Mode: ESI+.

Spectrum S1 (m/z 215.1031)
{"peak_list": [[55.9342, 163], [61.0283, 159, "C2H5O2+"], [70.0649, 180, "C4H8N+"], [74.0964, 112, "C4H12N+"], [80.0493, 111, "C5H6N+"], [108.0678, 205, "C6H8N2+•"], [109.0758, 414, "C6H9N2+"], [121.0758, 157, "C7H9N2+ (loss of C2H6O4)"], [125.0708, 328, "C6H9N2O+ (loss of C3H6O3)"], [133.0761, 191, "C8H9N2+ (loss of CH6O4)"], [135.0555, 110, "C7H7N2O+ (loss of C2H8O3)"], [137.0708, 999, "C7H9N2O+ (loss of C2H6O3)"], [151.0861, 105, "C8H11N2O+ (loss of CH2O2 + H2O)"], [179.0816, 115, "C9H11N2O2+ (loss of 2 H2O)"]]}
Ion C9H15N2O4+, likely [M+H]+ of C9H14N2O4; structure open. Confidence 0.98. It comes off at 74 s.
Chance of each structure for C9H14N2O4 [M+H]+: 0.11 1-(5-methylpyrazin-2-yl)butane-1,2,3,4-tetrol, Cc1cnc(C(O)C(O)C(O)CO)cn1; 0.07 1-(6-methylpyrazin-2-yl)butane-1,2,3,4-tetrol, Cc1cncc(C(O)C(O)C(O)CO)n1; 0.82 none of these

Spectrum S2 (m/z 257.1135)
{"peak_list": [[55.0416, 48], [55.9343, 79], [69.0333, 45, "C4H5O+"], [80.0493, 45, "C5H6N+"], [82.0650, 112, "C5H8N+"], [96.0442, 45, "C5H6NO+"], [108.0443, 311, "C6H6NO+"], [125.0709, 999, "C6H9N2O+"], [128.9871, 48], [169.9774, 59], [233.9940, 40], [257.1140, 46, "C11H17N2O5+ precursor"]]}
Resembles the [M]+ spectrum of Nicotinamide riboside (NC(=O)c1ccc[n+](C2OC(CO)C(O)C2O)c1, m/z 255.0975); the precursor differs by +H2. 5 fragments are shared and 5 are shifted. Ion formula C11H17N2O5+. The link is tentative. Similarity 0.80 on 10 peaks. It comes off at 76 s.

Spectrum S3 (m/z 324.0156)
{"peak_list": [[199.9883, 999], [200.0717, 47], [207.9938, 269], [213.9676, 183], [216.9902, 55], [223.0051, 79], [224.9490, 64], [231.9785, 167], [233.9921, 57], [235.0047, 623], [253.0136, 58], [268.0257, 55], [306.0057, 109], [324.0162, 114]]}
No confident match or formula. It comes off at 78 s.

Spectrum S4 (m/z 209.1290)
{"peak_list": [[55.0542, 95, "C4H7+"], [55.9344, 68], [68.0493, 70, "C4H6N+"], [70.0650, 999, "C4H8N+"], [72.0807, 78, "C4H10N+"], [79.0539, 78, "C6H7+"], [84.0443, 292, "C4H6NO+"], [108.0443, 944, "C6H6NO+"], [144.9583, 87], [150.0914, 782, "C9H12NO+ (loss of C2H5NO)"], [163.0949, 353], [167.1182, 153, "C9H15N2O+ (loss of C2H2O)"], [191.0896, 211], [209.1294, 100, "C11H17N2O2+ precursor"]]}
Ion formula C11H17N2O2+; adduct and structure open. Confidence 0.97. It comes off at 80 s.

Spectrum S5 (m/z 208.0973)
{"peak_list": [[91.0543, 62, "C7H7+"], [132.0806, 81, "C9H10N+ (loss of C2H4O3)"], [136.0757, 83, "C8H10NO+ (loss of C3H4O2)"], [137.0834, 89], [147.0678, 176, "C9H9NO+•"], [148.0757, 112, "C9H10NO+ (loss of C2H4O2)"], [150.0549, 67, "C8H8NO2+ (loss of C3H6O)"], [150.0915, 100, "C9H12NO+ (loss of C2H2O2)"], [160.0758, 150, "C10H10NO+ (loss of CH4O2)"], [161.0834, 189, "C10H11NO+•"], [162.0914, 999, "C10H12NO+ (loss of CH2O2)"], [166.0863, 270, "C9H12NO2+ (loss of C2H2O)"], [190.0862, 604, "C11H12NO2+ (loss of H2O)"], [208.0968, 496, "C11H14NO3+ precursor"]]}
Ion formula C11H14NO3+; adduct and structure open. Confidence 1.00. It comes off at 80 s.

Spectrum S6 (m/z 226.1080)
{"peak_list": [[70.0651, 165, "C4H8N+"], [84.0444, 50, "C4H6NO+"], [94.0651, 90, "C6H8N+"], [122.0600, 129, "C7H8NO+"], [136.0757, 82, "C8H10NO+ (loss of C3H6O3)"], [137.0836, 258, "C8H11NO+•"], [147.0679, 65], [148.0757, 177, "C9H10NO+ (loss of C2H6O3)"], [150.0550, 512, "C8H8NO2+ (loss of C3H8O2)"], [162.0915, 98, "C10H12NO+ (loss of CH2O2 + H2O)"], [166.0863, 999, "C9H12NO2+ (loss of C2H4O2)"], [168.0656, 517, "C8H10NO3+ (loss of C3H6O)"], [208.0969, 438, "C11H14NO3+ (loss of H2O)"], [226.1074, 80, "C11H16NO4+ precursor"]]}
Ion C11H16NO4+, likely [M+H]+ of C11H15NO4; structure open. Confidence 0.98. It comes off at 81 s.
Chance of each structure for C11H15NO4 [M+H]+: 0.17 CCC1OCc2c(CO)cnc(CO)c2O1; 0.11 CC(=O)CC(O)c1c(CO)cnc(C)c1O (in silico); 0.03 CC1(C)OCc2c(CO)cnc(CO)c2O1; 0.69 none of these

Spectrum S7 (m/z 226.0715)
{"peak_list": [[67.0541, 96, "C5H7+"], [94.0650, 219, "C6H8N+"], [122.0600, 341, "C7H8NO+"], [136.0758, 46, "C8H10NO+ (loss of C2H2O4)"], [137.0836, 54], [150.0551, 999, "C8H8NO2+ (loss of C2H4O3)"], [166.0866, 179], [168.0659, 91, "C8H10NO3+ (loss of C2H2O2)"], [208.0974, 79]]}
Ion C10H12NO5+, likely [M+H]+ of C10H11NO5; structure open. Confidence 0.96. It comes off at 82 s.

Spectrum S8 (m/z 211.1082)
{"peak_list": [[70.0649, 999, "C4H8N+"], [86.0598, 49, "C4H8NO+"], [86.0962, 331, "C5H12N+"], [98.0598, 196, "C5H8NO+"], [114.0912, 56, "C6H12NO+ (loss of C4H3NO2)"], [134.0600, 185, "C8H8NO+ (loss of C2H7NO2)"], [138.1277, 69], [152.0705, 290, "C8H10NO2+ (loss of C2H5NO)"], [187.9170, 65], [211.1081, 62, "C10H15N2O3+ precursor"]]}
Ion C10H15N2O3+, likely [M+H]+ of C10H14N2O3; structure open. Confidence 0.91. It comes off at 83 s.
Chance of each structure for C10H14N2O3 [M+H]+: 0.59 CC(=O)NCc1c(CO)cnc(C)c1O; 0.04 CC(=O)NCc1c(C)cc(C)n(O)c1=O; 0.37 none of these

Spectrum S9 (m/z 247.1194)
{"peak_list": [[59.0602, 112, "C2H7N2+"], [70.0649, 448, "C4H8N+"], [81.0446, 887, "C4H5N2+"], [108.0442, 199, "C6H6NO+"], [122.0712, 999, "C6H8N3+"], [123.0791, 104, "C6H9N3+•"], [130.0862, 359, "C6H12NO2+"], [134.0715, 102, "C7H8N3+"], [143.0606, 107, "C9H7N2+"], [186.1031, 125, "C11H12N3+ (loss of CH3NO2)"], [199.0982, 332, "C11H11N4+ (loss of CH4O2)"], [200.1059, 393, "C11H12N4+•"], [229.1091, 687, "C12H13N4O+ (loss of H2O)"], [247.1197, 240, "C12H15N4O2+ precursor"]]}
Ion formula C12H15N4O2+; adduct and structure open. Confidence 0.99. It comes off at 85 s.

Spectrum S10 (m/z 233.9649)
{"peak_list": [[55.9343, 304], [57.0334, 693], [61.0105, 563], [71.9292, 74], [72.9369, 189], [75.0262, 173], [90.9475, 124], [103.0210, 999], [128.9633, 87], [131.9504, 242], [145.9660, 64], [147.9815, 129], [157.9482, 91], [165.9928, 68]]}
No annotation. It comes off at 85 s.

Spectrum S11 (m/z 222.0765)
{"peak_list": [[94.0647, 50, "C6H8N+"], [120.0804, 74, "C8H10N+"], [136.0753, 79, "C8H10NO+ (loss of C3H2O3)"], [148.0754, 94, "C9H10NO+ (loss of C2H2O3)"], [150.0550, 999, "C8H8NO2+ (loss of C3H4O2)"], [160.0760, 158, "C10H10NO+ (loss of CH2O3)"], [176.0711, 122, "C10H10NO2+ (loss of CH2O2)"], [177.0787, 160, "C10H11NO2+•"], [178.0862, 93, "C10H12NO2+ (loss of CO2)"], [204.0662, 164, "C11H10NO3+ (loss of H2O)"], [222.0767, 863, "C11H12NO4+ precursor"]]}
Ion formula C11H12NO4+; adduct and structure open. Confidence 1.00. It comes off at 86 s.

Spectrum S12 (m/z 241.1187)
{"peak_list": [[67.0541, 45, "C5H7+"], [81.0698, 50, "C6H9+"], [91.0540, 55, "C7H7+"], [93.0700, 42, "C7H9+"], [95.0853, 43, "C7H11+"], [134.0599, 415, "C8H8NO+"], [140.0706, 104, "C7H10NO2+"], [151.0864, 46, "C8H11N2O+ (loss of C3H6O3)"], [152.0705, 999, "C8H10NO2+ (loss of C3H7NO2)"], [241.1182, 85, "C11H17N2O4+ precursor"]]}
Ion C11H17N2O4+, likely [M+H]+ of C11H16N2O4; structure open. Confidence 0.95. It comes off at 86 s.
Chance of each structure for C11H16N2O4 [M+H]+: 0.42 Cc1ncc(CO)c(CNC(C)C(=O)O)c1O; 0.04 Cc1ncc(CO)c(CNC(=O)C(C)O)c1O (in silico); 0.54 none of these

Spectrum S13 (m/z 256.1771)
{"peak_list": [[57.0697, 60, "C4H9+"], [60.0553, 125], [70.0647, 79, "C4H8N+"], [71.0490, 58, "C4H7O+"], [72.0804, 144, "C4H10N+"], [98.0597, 449, "C5H8NO+"], [99.0917, 87, "C5H11N2+"], [124.1117, 101, "C8H14N+"], [127.0864, 71, "C6H11N2O+"], [152.1068, 122, "C9H14NO+"], [169.1334, 674, "C9H17N2O+ (loss of C2H5N3O)"], [197.1283, 999, "C10H17N2O2+ (loss of CH5N3)"], [239.1501, 76, "C11H19N4O2+ (loss of NH3)"], [256.1769, 274, "C11H22N5O2+ precursor"]]}
Ion C11H22N5O2+, likely [M+H]+ of C11H21N5O2; structure open. Confidence 0.99. It comes off at 87 s.
Chance of each structure for C11H21N5O2 [M+H]+: 0.20 CC(C)C1NC(=O)C(CCCNC(=N)N)NC1=O (in silico); 0.80 none of these

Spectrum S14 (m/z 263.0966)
{"peak_list": [[115.0210, 999, "C5H7OS+"], [116.0247, 674], [200.1017, 302], [233.0804, 419]]}
Best structure, with high confidence: Thiochrome, CC1=C(CCO)SC2=Nc3nc(C)ncc3CN21 (C12H14N4OS, [M+H]+). Confidence 0.93. It comes off at 92 s.
Chance of each structure for C12H14N4OS [M+H]+: 0.93 Thiochrome, CC1=C(CCO)SC2=Nc3nc(C)ncc3CN21; 0.07 none of these

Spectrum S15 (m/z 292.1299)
{"peak_list": [[84.0443, 261, "C4H6NO+"], [107.0491, 530, "C7H7O+"], [119.0496, 47, "C8H7O+"], [136.0758, 999, "C8H10NO+"], [202.0867, 61, "C12H12NO2+ (loss of C2H6N2O2)"], [247.1085, 140, "C13H15N2O3+ (loss of CH3NO)"]]}
Ion formula C14H18N3O4+; adduct and structure open. Confidence 1.00. It comes off at 95 s.
Chance of each structure for C14H17N3O4 [M+H]+: 0.12 NC(=O)CCC1NC(=O)C(Cc2ccc(O)cc2)NC1=O (in silico); 0.88 none of these

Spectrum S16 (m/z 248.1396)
{"peak_list": [[69.0696, 118, "C5H9+"], [72.0806, 114, "C4H10N+"], [84.0806, 382, "C5H10N+"], [85.0471, 89], [86.0962, 999, "C5H12N+"], [94.0285, 124, "C5H4NO+"], [150.0544, 103, "C8H8NO2+ (loss of C5H10N2)"], [162.0913, 353, "C10H12NO+ (loss of C3H6N2O)"], [163.0501, 464, "C8H7N2O2+ (loss of C5H11N)"], [175.0503, 255, "C9H7N2O2+ (loss of C4H11N)"], [179.0824, 94], [203.1197, 95], [231.1138, 230], [248.1404, 354, "C13H18N3O2+ precursor"]]}
Ion formula C13H18N3O2+; adduct and structure open. Confidence 0.97. It comes off at 101 s.
Chance of each structure for C13H17N3O2 [M+H]+: 0.20 NCCCCCNC1=CC(=O)c2[nH]ccc2C1=O (in silico); 0.80 none of these

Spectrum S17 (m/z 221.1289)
{"peak_list": [[107.0487, 999, "C7H7O+"], [115.0499, 103, "C4H7N2O2+"], [136.0754, 172, "C8H10NO+ (loss of C4H7NO)"], [203.1178, 340, "C12H15N2O+ (loss of H2O)"], [221.1286, 84, "C12H17N2O2+ precursor"]]}
Ion C12H17N2O2+, likely [M+H]+ of C12H16N2O2; structure open. Confidence 0.75. It comes off at 102 s.

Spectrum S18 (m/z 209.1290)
{"peak_list": [[65.0384, 63, "C5H5+"], [70.0648, 500, "C4H8N+"], [72.0805, 99, "C4H10N+"], [80.9448, 68], [81.0444, 277, "C4H5N2+"], [96.0440, 57, "C5H6NO+"], [108.0441, 999, "C6H6NO+"], [116.9659, 219], [122.0710, 123], [139.0977, 138], [149.1072, 67, "C9H13N2+ (loss of C2H4O2)"], [150.0913, 768, "C9H12NO+ (loss of C2H5NO)"], [167.1179, 161, "C9H15N2O+ (loss of C2H2O)"], [190.9818, 48]]}
Ion formula C11H17N2O2+; adduct and structure open. Confidence 0.97. It comes off at 105 s.

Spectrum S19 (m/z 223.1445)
{"peak_list": [[69.0697, 43, "C5H9+"], [81.0446, 49, "C4H5N2+"], [82.0650, 206, "C5H8N+"], [84.0806, 430, "C5H10N+"], [96.0442, 49, "C5H6NO+"], [108.0442, 999, "C6H6NO+"], [164.1072, 262, "C10H14NO+ (loss of C2H5NO)"], [181.1339, 188, "C10H17N2O+ (loss of C2H2O)"]]}
Ion formula C12H19N2O2+; adduct and structure open. Confidence 0.94. It comes off at 107 s.

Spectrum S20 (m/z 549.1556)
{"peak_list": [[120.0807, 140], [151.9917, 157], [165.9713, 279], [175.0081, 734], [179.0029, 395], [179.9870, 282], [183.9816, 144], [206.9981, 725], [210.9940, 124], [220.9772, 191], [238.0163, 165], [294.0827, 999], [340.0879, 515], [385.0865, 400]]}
No annotation. It comes off at 109 s.

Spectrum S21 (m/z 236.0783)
{"peak_list": [[58.0649, 64], [70.0650, 82], [106.0399, 117, "C5H4N3+"], [108.0555, 255, "C5H6N3+"], [110.0347, 102, "C4H4N3O+"], [110.0707, 74, "C5H8N3+"], [135.0302, 354, "C5H3N4O+"], [136.0145, 133], [153.0407, 455, "C5H5N4O2+ (loss of C4H5NO)"], [154.0247, 167, "C5H4N3O3+ (loss of C4H6N2)"], [176.0569, 999, "C7H6N5O+ (loss of C2H4O2)"], [194.0676, 270, "C7H8N5O2+ (loss of C2H2O)"], [204.0520, 219, "C8H6N5O2+ (loss of CH4O)"], [236.0781, 141, "C9H10N5O3+ precursor"]]}
Ion C9H10N5O3+, likely [M+H]+ of C9H9N5O3; structure open. Class: Imidazopyrimidines. Confidence 0.84. It comes off at 111 s.

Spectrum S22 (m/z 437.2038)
{"peak_list": [[70.0648, 691, "C4H8N+"], [136.0754, 224, "C8H10NO+"], [203.1026, 999, "C8H15N2O4+"], [207.1127, 135, "C11H15N2O2+"]]}
Ion C20H29N4O7+, likely [M+H]+ of C20H28N4O7; structure open. Confidence 0.99. It comes off at 111 s.
Chance of each structure for C20H28N4O7 [M+H]+: 0.10 CC(NC(=O)C(N)Cc1ccc(O)cc1)C(=O)N1CCCC1C(=O)NC(CO)C(=O)O (in silico); 0.06 CC(N)C(=O)NC(Cc1ccc(O)cc1)C(=O)N1CCCC1C(=O)NC(CO)C(=O)O (in silico); 0.84 none of these

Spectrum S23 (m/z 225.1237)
{"peak_list": [[55.9342, 166], [67.0540, 45, "C5H7+"], [68.0493, 351, "C4H6N+"], [69.0697, 46, "C5H9+"], [70.0649, 601, "C4H8N+"], [72.0441, 52, "C3H6NO+"], [84.0442, 256, "C4H6NO+"], [86.0598, 643, "C4H8NO+"], [86.0962, 999, "C5H12N+"], [114.0548, 210, "C5H8NO2+"], [114.0913, 51, "C6H12NO+"], [116.0704, 97, "C5H10NO2+"], [153.1386, 71, "C9H17N2+ (loss of C2O3)"], [181.0975, 51, "C9H13N2O2+ (loss of C2H4O)"]]}
Ion formula C11H17N2O3+; adduct and structure open. Confidence 0.99. It comes off at 113 s.

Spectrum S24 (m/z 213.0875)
{"peak_list": [[55.0542, 148, "C4H7+"], [59.0364, 190], [70.0649, 148, "C4H8N+"], [72.0806, 290, "C4H10N+"], [81.0697, 119, "C6H9+"], [86.0960, 118], [90.0463, 100], [116.9662, 106], [118.0653, 108, "C8H8N+ (loss of CH5NO4)"], [119.0728, 906, "C8H9N+•"], [130.0647, 101], [131.0728, 131], [132.0569, 529], [165.0660, 999, "C8H9N2O2+ (loss of CH4O2)"]]}
Best structure, with high confidence: NC(CO)C(O)c1ccc([N+](=O)[O-])cc1 (C9H12N2O4, [M+H]+). Confidence 1.00. It comes off at 114 s.
Chance of each structure for C9H12N2O4 [M+H]+: 1.00 NC(CO)C(O)c1ccc([N+](=O)[O-])cc1; 0.00 none of these

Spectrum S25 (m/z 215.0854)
{"peak_list": [[70.0648, 43, "C4H8N+"], [85.0394, 48, "C3H5N2O+"], [99.0914, 79, "C5H11N2+"], [108.0680, 269, "C6H8N2+•"], [109.0757, 124, "C6H9N2+"], [121.0758, 999, "C7H9N2+ (loss of C2H6O2S)"], [127.0863, 105, "C6H11N2O+ (loss of C3H4OS)"], [132.0680, 43], [133.0759, 634, "C8H9N2+ (loss of CH6O2S)"], [134.0836, 114, "C8H10N2+•"], [149.0707, 79, "C8H9N2O+ (loss of CH6OS)"], [151.0865, 943, "C8H11N2O+ (loss of CH4OS)"]]}
Ion C9H15N2O2S+, likely [M+H]+ of C9H14N2O2S; structure open. Confidence 0.93. It comes off at 115 s.

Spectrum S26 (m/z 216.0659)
{"peak_list": [[84.0806, 76], [91.0541, 93, "C7H7+"], [115.0541, 98, "C9H7+"], [121.0648, 134], [129.0334, 999, "C9H5O+ (loss of C3H5NO2)"], [142.0652, 142, "C10H8N+ (loss of C2H2O3)"], [144.0808, 128, "C10H10N+ (loss of C2O3)"], [157.0285, 121], [170.0606, 59, "C11H8NO+ (loss of CH2O2)"], [216.0663, 80, "C12H10NO3+ precursor"]]}
Ion formula C12H10NO3+; adduct and structure open. Confidence 0.99. It comes off at 115 s.

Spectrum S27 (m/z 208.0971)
{"peak_list": [[58.0650, 68, "C3H8N+"], [94.0647, 73, "C6H8N+"], [107.0489, 155, "C7H7O+"], [122.0595, 82, "C7H8NO+ (loss of C4H6O2)"], [137.0837, 169, "C8H11NO+•"], [138.0780, 69], [147.0677, 96], [148.0757, 252, "C9H10NO+ (loss of C2H4O2)"], [149.0597, 208, "C9H9O2+ (loss of C2H5NO)"], [150.0550, 226, "C8H8NO2+ (loss of C3H6O)"], [163.9833, 64], [166.0865, 999, "C9H12NO2+ (loss of C2H2O)"], [184.9690, 63], [208.0975, 261, "C11H14NO3+ precursor"]]}
Ion formula C11H14NO3+; adduct and structure open. Confidence 1.00. It comes off at 116 s.

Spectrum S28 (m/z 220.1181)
{"peak_list": [[57.0699, 122, "C4H9+"], [59.0492, 73, "C3H7O+"], [67.0542, 113, "C5H7+"], [69.0698, 62, "C5H9+"], [70.0287, 188, "C3H4NO+"], [72.0443, 204, "C3H6NO+"], [85.0647, 126, "C5H9O+"], [90.0549, 999, "C3H8NO2+"], [95.0491, 71, "C6H7O+"], [98.0236, 115, "C4H4NO2+"], [116.0342, 107, "C4H6NO3+ (piece *C(=O)NCCC(=O)O)"], [124.0757, 199, "C7H10NO+ (loss of C2H8O4)"], [184.0969, 101, "C9H14NO3+ (loss of 2 H2O)"], [202.1074, 87, "C9H16NO4+ (loss of H2O)"]]}
pantothenic acid, C9H17NO5, [M+H]+, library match (level 2). SMILES CC(C)(CO)C(O)C(=O)NCCC(=O)O. It comes off at 117 s.

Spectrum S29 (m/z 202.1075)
{"peak_list": [[55.0179, 455, "C3H3O+"], [57.0700, 790, "C4H9+"], [67.0543, 706, "C5H7+"], [69.0699, 377, "C5H9+"], [70.0288, 999, "C3H4NO+"], [72.0444, 688, "C3H6NO+"], [73.0284, 752, "C3H5O2+"], [85.0649, 276, "C5H9O+"], [95.0492, 390, "C6H7O+"], [98.0237, 540, "C4H4NO2+"], [116.0343, 646, "C4H6NO3+ (loss of C5H10O)"], [124.0758, 899, "C7H10NO+ (loss of C2H6O3)"], [142.0864, 558, "C7H12NO2+ (loss of C2H4O2)"], [202.1076, 449, "C9H16NO4+ precursor"]]}
Ion formula C9H16NO4+; adduct and structure open. Confidence 1.00. It comes off at 117 s.

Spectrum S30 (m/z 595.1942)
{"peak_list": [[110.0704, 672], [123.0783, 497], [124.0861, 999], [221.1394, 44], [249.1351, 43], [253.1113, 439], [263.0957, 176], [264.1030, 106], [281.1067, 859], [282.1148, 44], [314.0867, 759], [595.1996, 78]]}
No annotation. It comes off at 118 s.

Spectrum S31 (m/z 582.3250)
{"peak_list": [[77.9690, 43], [84.0807, 187, "C5H10N+"], [108.1468, 48], [129.1021, 999, "C6H13N2O+"], [215.1396, 260, "C10H19N2O3+"], [240.1369, 61], [290.8365, 48], [343.2380, 62, "C21H31N2O2+"], [582.3246, 142, "C26H44N7O8+ precursor"]]}
Ion C26H44N7O8+, likely [M+H]+ of C26H43N7O8; structure open. Confidence 0.91. It comes off at 119 s.
Chance of each structure for C26H43N7O8 [M+H]+: 0.21 CC(C)C(NC(=O)C1CCCN1C(=O)C(CCCCN)NC(=O)C(CCC(N)=O)NC(=O)C1CCC(=O)N1)C(=O)O (in silico); 0.79 none of these

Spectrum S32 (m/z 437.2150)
{"peak_list": [[86.0960, 226, "C5H12N+"], [110.0710, 692, "C5H8N3+"], [156.0766, 999, "C6H10N3O2+"], [437.2141, 95, "C19H29N6O6+ precursor"]]}
Ion formula C19H29N6O6+; adduct and structure open. Class: Polypeptides. Confidence 0.96. It comes off at 119 s.

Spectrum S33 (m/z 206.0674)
{"peak_list": [[66.0337, 154, "C4H4N+"], [91.0540, 250], [93.0446, 272, "C5H5N2+"], [107.0491, 883], [118.0398, 128, "C6H4N3+ (loss of C2H4N2O2)"], [120.0555, 257, "C6H6N3+ (loss of C2H2N2O2)"], [136.0508, 162, "C6H6N3O+ (loss of C2H2N2O)"], [145.0510, 300, "C7H5N4+ (loss of CH3NO2)"], [148.0755, 160], [150.0914, 425], [161.0459, 915, "C7H5N4O+ (loss of CH3NO)"], [163.0617, 438, "C7H7N4O+ (loss of HNCO)"], [182.9959, 235], [206.0677, 999, "C8H8N5O2+ precursor"]]}
Ion C8H8N5O2+, likely [M+H]+ of C8H7N5O2; structure open. Confidence 0.85. It comes off at 120 s.
Chance of each structure for C8H7N5O2 [M+H]+: 0.14 6-acetyl-2-amino-3H-pteridin-4-one, CC(=O)c1cnc2nc(N)[nH]c(=O)c2n1; 0.04 fpreQ1, NC1=NC(=O)C2=C(CNC=O)C=NC2=N1; 0.82 none of these

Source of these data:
Organism: Escherichia coli
Acquired on: Orbitrap ID-X
This injection: method: Orbitrap ID-X LC-MS/MS; extract: butanol
Title: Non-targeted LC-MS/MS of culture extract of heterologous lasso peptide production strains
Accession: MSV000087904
